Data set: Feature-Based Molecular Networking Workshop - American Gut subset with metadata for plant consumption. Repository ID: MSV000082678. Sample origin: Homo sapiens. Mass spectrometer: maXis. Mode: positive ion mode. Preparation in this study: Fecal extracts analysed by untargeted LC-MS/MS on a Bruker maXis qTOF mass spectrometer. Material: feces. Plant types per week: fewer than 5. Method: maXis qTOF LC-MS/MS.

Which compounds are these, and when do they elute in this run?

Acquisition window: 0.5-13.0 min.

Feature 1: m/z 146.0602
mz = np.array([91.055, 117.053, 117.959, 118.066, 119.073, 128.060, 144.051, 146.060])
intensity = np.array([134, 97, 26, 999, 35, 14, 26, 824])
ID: The ion is C9H8NO+. Estimated probability 1.00. RT = 2.5 min.
Peak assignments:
146.060 C9H8NO+ precursor
118.066 C8H8N+ (CO lost)
91.055 C7H7+ (C2HNO lost)

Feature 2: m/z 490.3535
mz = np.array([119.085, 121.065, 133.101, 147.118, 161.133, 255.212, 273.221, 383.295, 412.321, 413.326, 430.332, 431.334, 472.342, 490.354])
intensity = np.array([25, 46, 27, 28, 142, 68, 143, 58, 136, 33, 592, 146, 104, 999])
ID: The ion is C29H48NO5+. Class: Steroids and steroid derivatives. Estimated probability 1.00. RT = 3.2 min.
Peak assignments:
490.354 C29H48NO5+ precursor
472.342 C29H46NO4+ (H2O lost)
430.332 C27H44NO3+ (C2H4O2 lost)
412.321 C27H42NO2+ (C2H6O3 lost)
383.295 C26H39O2+
273.221 C19H29O+
255.212 C19H27+
161.133 C12H17+
147.118 C11H15+
133.101 C10H13+
121.065 C8H9O+
119.085 C9H11+

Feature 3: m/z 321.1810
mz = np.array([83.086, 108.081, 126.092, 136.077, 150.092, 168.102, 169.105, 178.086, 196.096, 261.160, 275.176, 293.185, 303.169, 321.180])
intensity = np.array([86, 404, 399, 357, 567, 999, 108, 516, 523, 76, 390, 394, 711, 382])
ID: Ion C17H25N2O4+, likely [M+H]+ of C17H24N2O4; structure open. Estimated probability 0.91. RT = 2.7 min.
Peak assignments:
321.180 C17H25N2O4+ precursor
303.169 C17H23N2O3+ (H2O lost)
293.185 C16H25N2O3+ (CO lost)
275.176 C16H23N2O2+ (CH2O2 lost)
261.160 C15H21N2O2+ (C2H4O2 lost)
196.096 C10H14NO3+
178.086 C10H12NO2+
168.102 C9H14NO2+
150.092 C9H12NO+
136.077 C8H10NO+
126.092 C7H12NO+
108.081 C7H10N+
83.086 C6H11+

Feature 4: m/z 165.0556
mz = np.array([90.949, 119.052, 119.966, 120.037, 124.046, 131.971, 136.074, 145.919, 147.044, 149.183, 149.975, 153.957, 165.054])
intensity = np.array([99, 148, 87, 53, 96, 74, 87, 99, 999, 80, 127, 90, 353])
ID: The ion is C9H9O3+. Estimated probability 0.95. RT = 2.2 min.
Peak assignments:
165.054 C9H9O3+ precursor
147.044 C9H7O2+ (H2O lost)

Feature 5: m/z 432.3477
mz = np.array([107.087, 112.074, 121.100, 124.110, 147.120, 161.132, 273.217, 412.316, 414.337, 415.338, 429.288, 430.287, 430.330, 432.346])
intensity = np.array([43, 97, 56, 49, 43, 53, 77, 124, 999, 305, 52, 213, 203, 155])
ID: The ion is C27H46NO3+. Estimated probability 0.99. RT = 3.2 min.
Peak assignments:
432.346 C27H46NO3+ precursor
414.337 C27H44NO2+ (H2O lost)
161.132 C12H17+
107.087 C8H11+

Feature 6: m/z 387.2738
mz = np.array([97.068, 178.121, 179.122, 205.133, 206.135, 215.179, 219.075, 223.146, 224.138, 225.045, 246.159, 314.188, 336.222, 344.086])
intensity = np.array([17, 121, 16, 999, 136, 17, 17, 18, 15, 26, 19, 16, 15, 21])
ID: The ion is C20H36N4NaO2+. Estimated probability 0.98. RT = 1.3 min.
Peak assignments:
178.121 C9H17NNaO+

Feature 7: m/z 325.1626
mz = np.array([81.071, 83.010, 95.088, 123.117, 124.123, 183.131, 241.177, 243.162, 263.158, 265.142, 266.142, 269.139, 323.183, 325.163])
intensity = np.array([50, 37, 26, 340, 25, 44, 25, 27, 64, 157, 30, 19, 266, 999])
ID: Ion C15H26NaO6+, likely [M+Na]+ of C15H26O6; structure open. Estimated probability 0.94. RT = 3.4 min.
Candidates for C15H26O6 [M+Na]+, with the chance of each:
2,2-bis(acetyloxymethyl)heptyl acetate, CCCCCC(COC(C)=O)(COC(C)=O)COC(C)=O: 8%
(3,6-diacetyloxy-2,4-dimethylheptyl) acetate, CC(=O)OCC(C)C(OC(C)=O)C(C)CC(C)OC(C)=O: 8%
not listed: 84%
Peak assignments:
325.163 C15H26NaO6+ precursor
265.142 C13H22NaO4+ (C2H4O2 lost)
241.177 C12H26NaO3+ (C3O3 lost)
123.117 C9H15+
83.010 C2H4NaO2+
81.071 C6H9+

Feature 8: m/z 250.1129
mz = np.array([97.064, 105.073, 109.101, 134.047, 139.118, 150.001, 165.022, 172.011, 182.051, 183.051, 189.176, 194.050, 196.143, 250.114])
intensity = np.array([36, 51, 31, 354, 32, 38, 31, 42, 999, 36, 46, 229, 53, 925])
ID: Ion C11H16N5S+, likely [M+H]+ of C11H15N5S; structure open. Estimated probability 0.96. RT = 3.1 min.
Candidates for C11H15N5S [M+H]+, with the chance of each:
N-(3-methylbut-2-enyl)-2-methylsulfanyl-7H-purin-6-amine, CSc1nc(NCC=C(C)C)c2[nH]cnc2n1: 34%
not listed: 66%
Peak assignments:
250.114 C11H16N5S+ precursor
194.050 C7H8N5S+ (C4H8 lost)
182.051 C6H8N5S+ (C5H8 lost)
134.047 C5H4N5+
105.073 C5H13S+

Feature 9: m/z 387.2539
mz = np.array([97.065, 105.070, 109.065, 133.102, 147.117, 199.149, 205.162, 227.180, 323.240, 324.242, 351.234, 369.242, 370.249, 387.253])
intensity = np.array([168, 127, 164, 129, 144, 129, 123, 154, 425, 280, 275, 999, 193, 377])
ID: The ion is C24H35O4+. Class: Steroids and steroid derivatives. Estimated probability 1.00. RT = 3.4 min.
Peak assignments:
387.253 C24H35O4+ precursor
370.249 C24H34O3+•
369.242 C24H33O3+ (H2O lost)
351.234 C24H31O2+ (2 H2O lost)
323.240 C23H31O+ (CH2O2 + H2O lost)
227.180 C17H23+
199.149 C15H19+
147.117 C11H15+
133.102 C10H13+
109.065 C7H9O+
105.070 C8H9+
97.065 C6H9O+

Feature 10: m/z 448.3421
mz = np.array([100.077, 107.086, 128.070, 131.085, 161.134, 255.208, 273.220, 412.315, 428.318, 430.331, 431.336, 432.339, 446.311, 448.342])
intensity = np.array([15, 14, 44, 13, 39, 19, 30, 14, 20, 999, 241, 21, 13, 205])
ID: The ion is C27H46NO4+. Estimated probability 1.00. RT = 2.9 min.
Peak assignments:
448.342 C27H46NO4+ precursor
430.331 C27H44NO3+ (H2O lost)
128.070 C6H10NO2+

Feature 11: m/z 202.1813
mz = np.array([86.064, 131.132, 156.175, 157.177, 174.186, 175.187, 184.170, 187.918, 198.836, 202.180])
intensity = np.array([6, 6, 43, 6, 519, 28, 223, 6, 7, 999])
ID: Ion C11H24NO2+, likely [M+H]+ of C11H23NO2; structure open. Estimated probability 0.97. RT = 3.1 min.
Candidates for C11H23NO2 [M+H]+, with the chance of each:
CCCCCCCCN(C=O)CCO (in silico): 18%
not listed: 82%
Peak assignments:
202.180 C11H24NO2+ precursor
184.170 C11H22NO+ (H2O lost)
174.186 C10H24NO+ (CO lost)
156.175 C10H22N+ (CH2O2 lost)
